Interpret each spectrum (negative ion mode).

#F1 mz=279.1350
132.0305  11 [C4H6NO4-]
134.0374  19 [C8H6O2-•]
135.0454  15 [C8H7O2-]
149.0609  30 [C9H9O2-]
176.0353  7 [C9H6NO3-]
178.0509  73 [C9H8NO3-]
234.0771  31 [C12H12NO4-]
263.1036  47 [C13H15N2O4-]
264.1114  32 [C13H16N2O4-•]
279.1350  100 [precursor]
Annotation?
C14H19N2O4-; most likely C14H20N2O4 as [M-H]-. No structure assigned. Confidence 0.96. Energy setting: 27.5.
Chance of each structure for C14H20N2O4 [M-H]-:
COc1cc(C=CC(O)=NCCC(O)CN)ccc1O 0.40
COc1cc(C=CC(=O)NCC(O)CCN)ccc1O 0.16
none of these 0.44

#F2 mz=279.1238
57.0345  21 [C3H5O-]
97.0295  20 [C5H5O2-]
109.0659  14 [C7H9O-]
122.0374  54 [C7H6O2-•]
137.0609  58 [C8H9O2-]
139.0765  37 [C8H11O2-]
187.1129  16 [C13H15O-]
205.1233  100 [C13H17O2-]
235.1338  15 [C14H19O3-]
279.1238  26 [precursor]
Identity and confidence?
C15H19O5-; most likely C15H20O5 as [M-H]-. No structure assigned. Confidence 0.97. Energy setting: 27.5.
Chance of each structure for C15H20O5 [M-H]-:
Phaseic acid, CC(C=CC1(O)C2(C)COC1(C)CC(=O)C2)=CC(=O)O 0.27
CC(C=CC12OCC1(O)CC(=O)CC2(C)C)=CC(=O)O 0.04
none of these 0.69

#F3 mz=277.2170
59.0138  3 [C2H3O2-]
205.1591  1 [C14H21O-]
275.2021  1
277.2172  100 [precursor]
What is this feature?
The ion is C18H29O2-. Confidence 1.00. Energy setting: 27.5.

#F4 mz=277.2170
59.0138  3 [C2H3O2-]
69.0747  2
205.1594  1 [C14H21O-]
233.2274  1 [C17H29-]
275.2026  1
277.2171  100 [precursor]
What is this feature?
The ion is C18H29O2-. Confidence 1.00. Energy setting: 27.5.

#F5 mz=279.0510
71.0138  20 [C3H3O2-]
115.0036  6 [C4H3O4-]
119.0503  58 [C8H7O-]
163.0401  100 [C9H7O3-]
Which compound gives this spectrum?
C13H11O7-; most likely C13H12O7 as [M-H]-. No structure assigned. Confidence 1.00. Energy setting: 27.5.
Chance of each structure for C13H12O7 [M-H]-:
2-(p-coumaroyl)malic acid, O=C(O)CC(OC(=O)C=Cc1ccc(O)cc1)C(=O)O 0.45
none of these 0.55

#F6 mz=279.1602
69.0345  2 [C4H5O-]
69.1031  4
97.0658  2 [C6H9O-]
205.1593  3 [C14H21O-]
215.1443  5 [C15H19O-]
217.1599  4 [C15H21O-]
233.1548  4 [C15H21O2-]
235.1702  35 [C15H23O2-]
236.1738  3
279.1600  100 [precursor]
What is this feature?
The ion is C16H23O4-. Confidence 1.00. Energy setting: 27.5.

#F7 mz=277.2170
59.0138  2 [C2H3O2-]
71.0137  1 [C3H3O2-]
127.0764  1 [C7H11O2-]
233.2270  1 [C17H29-]
259.2071  1 [C18H27O-]
277.2172  100 [precursor]
What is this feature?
The ion is C18H29O2-. Likely class: Fatty Acyls. Confidence 1.00. Energy setting: 27.5.

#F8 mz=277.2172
59.0138  1 [C2H3O2-]
233.2278  1 [C17H29-]
275.2005  1
277.2172  100 [precursor]
Annotation?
The ion is C18H29O2-. Likely class: Fatty Acyls. Confidence 1.00. Energy setting: 27.5.

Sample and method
Source given for the study: Sagittaria trifolia
MS platform: Q Exactive
Data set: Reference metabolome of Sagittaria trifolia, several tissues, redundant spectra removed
